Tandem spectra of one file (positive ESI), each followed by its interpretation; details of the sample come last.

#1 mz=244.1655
69.0343 (5, C4H5O+), 70.0659 (100, C4H8N+), 72.0816 (7, C4H10N+), 83.0612 (5, C4H7N2+), 84.0450 (14, C4H6NO+), 84.0814 (66, C5H10N+), 86.0970 (33, C5H12N+), 87.1005 (4), 99.0446 (12, C5H7O2+), 100.0762 (21, C5H10NO+), 101.1079 (10, C5H13N2+), 102.0555 (6, C4H8NO2+), 107.0608 (10, C6H7N2+), 112.0768 (5, C6H10NO+), 114.0917 (7, C6H12NO+), 116.0714 (7, C5H10NO2+), 118.0872 (6, C5H12NO2+), 129.0551 (5, C6H9O3+), 129.0654 (6, C5H9N2O2+), 129.1027 (40, C6H13N2O+), 130.0865 (18, C6H12NO2+), 132.1020 (8, C6H14NO2+), 147.0762 (7, C5H11N2O3+), 147.1128 (22, C6H15N2O2+), 175.1185 (5), 197.1276 (6), 209.1291 (5, C11H17N2O2+), 244.1631 (17)
-> Ion C11H22N3O3+, likely [M+H]+ of C11H21N3O3; structure open. Class: Carboxylic acids and derivatives. (p = 0.97). Elutes at 0.5 min.
Chance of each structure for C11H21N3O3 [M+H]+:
  27% prolyllysine, NCCCCC(NC(=O)C1CCCN1)C(=O)O
  3% Lysylproline, NCCCCC(N)C(=O)N1CCCC1C(=O)O
  70% something else

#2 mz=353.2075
55.0550 (1), 70.0656 (2), 81.0707 (3), 83.0860 (2), 84.0816 (2), 95.0608 (2), 95.0859 (3), 109.1015 (1), 121.0399 (16, C6H5N2O+), 126.0908 (1), 133.1016 (1), 134.0963 (1), 139.0504 (100, C6H7N2O2+), 140.0539 (3), 196.0968 (6, C10H14NO3+), 304.9786 (1), 309.2180 (1), 335.1957 (9, C18H27N2O4+), 336.2007 (1), 353.2069 (51, C18H29N2O5+ precursor)
-> Best formula C18H28N2O5 as [M+H]+; not identified further. Elutes at 3.2 min.

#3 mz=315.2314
81.0706 (9, C6H9+), 93.0703 (6, C7H9+), 95.0861 (10, C7H11+), 105.0705 (10, C8H9+), 107.0859 (13, C8H11+), 109.1013 (10, C8H13+), 119.0858 (7, C9H11+), 121.1014 (8, C9H13+), 131.0857 (7, C10H11+), 133.1013 (10, C10H13+), 135.1170 (9, C10H15+), 145.1010 (8, C11H13+), 147.1168 (17, C11H15+), 149.1326 (8, C11H17+), 157.1012 (6, C12H13+), 159.1173 (9, C12H15+), 161.1326 (7, C12H17+), 171.1170 (7, C13H15+), 173.1330 (8, C13H17+), 175.1485 (4, C13H19+), 185.1327 (5, C14H17+), 187.1480 (5, C14H19+), 241.1943 (4), 253.1947 (5, C19H25+), 255.2106 (12, C19H27+), 279.2110 (12, C21H27+), 297.2213 (26, C21H29O+), 315.2316 (100, C21H31O2+ precursor)
-> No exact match. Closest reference: pregnenolone, CC(=O)C1CCC2C3CC=C4CC(O)CCC4(C)C3CCC12C ([M+H]+ 317.2475), shifted by -2.0157 (-H2). So [M+H]+ of C21H30O2. Reads as two fewer hydrogens (one more ring or double bond). The link is tentative. Elutes at 4.3 min.

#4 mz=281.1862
69.0706 (8, C5H9+), 81.0706 (4, C6H9+), 83.0860 (5, C6H11+), 121.0397 (13, C6H5N2O+), 133.0650 (12, C9H9O+), 139.0504 (100, C6H7N2O2+), 166.1694 (4), 199.1491 (4), 281.1862 (43, C15H25N2O3+ precursor)
-> Tentative composition C15H25N2O3+. (p = 0.59). Elutes at 3.5 min.

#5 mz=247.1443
55.0551 (3, C4H7+), 65.9769 (2), 69.9093 (3), 70.0658 (10, C4H8N+), 72.0817 (4, C4H10N+), 86.0972 (5, C5H12N+), 120.0810 (10, C8H10N+), 124.0870 (4), 130.0655 (9, C9H8N+), 147.0920 (12, C9H11N2+), 247.1444 (100, C14H19N2O2+ precursor)
-> Tentative composition C14H19N2O2+. (p = 0.82). Elutes at 2.4 min.

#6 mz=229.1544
56.9657 (8), 70.0659 (100, C4H8N+), 86.0972 (7, C5H12N+), 185.0356 (7), 186.0444 (10), 207.0333 (18), 225.0438 (13), 229.1570 (28, C11H21N2O3+ precursor)
-> Ion C11H21N2O3+, likely [M+H]+ of C11H20N2O3; structure open. Class: Carboxylic acids and derivatives. (p = 0.92). Elutes at 3.6 min.
Chance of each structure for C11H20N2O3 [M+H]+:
  17% Pro-ile, CCC(C)C(NC(=O)C1CCCN1)C(=O)O
  83% something else

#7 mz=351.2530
81.0706 (34, C6H9+), 93.0704 (26, C7H9+), 95.0862 (39, C7H11+), 105.0702 (26, C8H9+), 107.0860 (60, C8H11+), 109.1016 (43, C8H13+), 119.0857 (28, C9H11+), 121.1015 (40, C9H13+), 133.1013 (39, C10H13+), 135.1168 (42, C10H15+), 145.1013 (70, C11H13+), 147.1170 (59, C11H15+), 149.1329 (19, C11H17+), 151.1127 (25), 157.1013 (23, C12H13+), 159.1171 (38, C12H15+), 161.1326 (20, C12H17+), 173.1327 (20, C13H17+), 175.1120 (28, C12H15O+), 177.1277 (15, C12H17O+), 253.1960 (22), 269.2272 (17, C20H29+), 271.2058 (19), 279.2108 (46, C21H27+), 297.2216 (100, C21H29O+), 315.2320 (88, C21H31O2+), 333.2429 (62, C21H33O3+), 351.2537 (83, C21H35O4+ precursor)
-> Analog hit: a known compound | CC(CCC(=O)O)C1CCC2C3C(=O)C(O)C4CC(O)CCC4(C)C3CCC12C | [M+H]+ | delta -56.0262 | -C3H4O. Likely C21H34O4, observed as [M+H]+. The scaffold is a hypothesis. Elutes at 3.5 min.

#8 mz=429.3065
70.0658 (7, C4H8N+), 72.0816 (5, C4H10N+), 85.9499 (5), 86.0971 (100, C5H12N+), 153.8479 (5), 157.1338 (47, C8H17N2O+), 185.1284 (31, C9H17N2O2+), 245.1862 (34, C12H25N2O3+), 353.2219 (6), 389.2319 (13), 411.2878 (9)
-> Ion C21H41N4O5+, likely [M+H]+ of C21H40N4O5; structure open. Class: Polypeptides. (p = 0.94). Elutes at 3.3 min.

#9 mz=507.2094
66.0523 (6), 70.0659 (100, C4H8N+), 72.0438 (8, C3H6NO+), 72.0814 (9, C4H10N+), 86.0970 (13, C5H12N+), 111.8663 (8), 195.8181 (8), 217.0822 (11, C8H13N2O5+), 221.0972 (8, C16H13O+), 263.1390 (69, C14H19N2O3+), 322.9273 (8), 363.2700 (8), 484.2518 (8)
-> Ion C23H31N4O9+, likely [M+H]+ of C23H30N4O9; structure open. Class: Polypeptides. (p = 0.93). Elutes at 2.5 min.
Chance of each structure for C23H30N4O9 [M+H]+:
  19% NC(CC(=O)O)C(=O)NC(CCC(=O)O)C(=O)N1CCCC1C(=O)NC(Cc1ccccc1)C(=O)O (in silico)
  3% NC(CCC(=O)O)C(=O)NC(CC(=O)O)C(=O)N1CCCC1C(=O)NC(Cc1ccccc1)C(=O)O (in silico)
  78% something else

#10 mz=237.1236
55.0553 (4, C4H7+), 101.0602 (6, C5H9O2+), 120.0812 (96, C8H10N+), 131.0488 (3, C9H7O+), 137.1076 (10), 138.1123 (3), 166.0866 (100, C9H12NO2+), 167.0904 (4), 179.1181 (8), 191.1183 (8, C11H15N2O+), 234.2035 (3), 237.1244 (6, C12H17N2O3+ precursor)
-> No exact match. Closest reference: Glycyl-L-phenylalanine, NCC(=O)NC(Cc1ccccc1)C(=O)O ([M+H]+ 223.1077), shifted by +14.0157 (+CH2). Formula C12H16N2O3, [M+H]+. Likely change: one more CH2 (methylated form or homolog). The scaffold is a hypothesis. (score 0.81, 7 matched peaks). Elutes at 0.8 min.

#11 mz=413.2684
69.0705 (8, C5H9+), 81.0707 (25, C6H9+), 93.0703 (17, C7H9+), 95.0860 (19, C7H11+), 105.0705 (7, C8H9+), 107.0860 (16, C8H11+), 109.1016 (20, C8H13+), 119.0857 (20, C9H11+), 121.1016 (19, C9H13+), 123.1169 (11, C9H15+), 133.1013 (18, C10H13+), 135.1175 (14, C10H15+), 141.0546 (13, C7H9O3+), 145.1011 (14, C11H13+), 147.1167 (16, C11H15+), 149.1325 (12, C11H17+), 157.1008 (10, C12H13+), 159.1171 (25, C12H15+), 161.1329 (32, C12H17+), 173.1324 (22, C13H17+), 175.1488 (23, C13H19+), 187.1481 (10, C14H19+), 199.1486 (9, C15H19+), 201.1628 (8), 213.1629 (11), 255.2104 (100, C19H27+), 315.1951 (9, C20H27O3+), 395.2516 (27)
-> Ion formula C26H37O4+; adduct and structure open. (p = 0.97). Elutes at 4.8 min.

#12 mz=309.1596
55.0551 (7, C4H7+), 83.0862 (15, C6H11+), 107.0496 (8, C7H7O+), 126.0915 (39, C7H12NO+), 144.0811 (100, C10H10N+), 145.0836 (6), 161.1079 (5, C10H13N2+), 166.0870 (14, C9H12NO2+), 263.2492 (5), 291.1705 (19)
-> Tentative composition C19H21N2O2+. (p = 0.68). Elutes at 4.2 min.

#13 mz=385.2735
81.0706 (14, C6H9+), 95.0860 (12, C7H11+), 105.0706 (11, C8H9+), 107.0861 (9, C8H11+), 109.1015 (8, C8H13+), 119.0856 (11, C9H11+), 121.1016 (14, C9H13+), 135.1171 (8, C10H15+), 143.0861 (8, C11H11+), 145.1014 (13, C11H13+), 147.1167 (12, C11H15+), 157.1012 (13, C12H13+), 159.1166 (20, C12H15+), 161.1320 (13, C12H17+), 171.1171 (14, C13H15+), 173.0958 (8, C12H13O+), 173.1327 (15, C13H17+), 185.1327 (11, C14H17+), 189.1278 (8, C13H17O+), 197.1321 (11, C15H17+), 211.1482 (12, C16H19+), 245.1537 (9, C16H21O2+), 247.1693 (8, C16H23O2+), 259.1700 (7, C17H23O2+), 367.2244 (10), 367.2634 (31, C25H35O2+), 368.2664 (9), 385.2744 (100, C25H37O3+ precursor)
-> Ion formula C25H37O3+; adduct and structure open. Class: Steroids and steroid derivatives. (p = 1.00). Elutes at 4.7 min.

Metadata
Species: Rattus norvegicus
Mass spectrometer: Q Exactive
Preparation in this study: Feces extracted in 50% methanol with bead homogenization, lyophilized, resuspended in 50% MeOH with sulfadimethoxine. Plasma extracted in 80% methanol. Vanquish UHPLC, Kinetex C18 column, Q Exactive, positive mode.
This injection: strain: Sprague Dawley; time: time point 4; latitude and longitude as deposited: 42.06 N, 87.67 W; sleep: sleep deprivation; material: feces; extract: methanol-water methanol-water (1:1); method: C18 reverse phase, positive mode, Q Exactive; treatment: prebiotic diet (GOS and polydextrose)
Dataset: ONR Primary - Stool and Plasma
MassIVE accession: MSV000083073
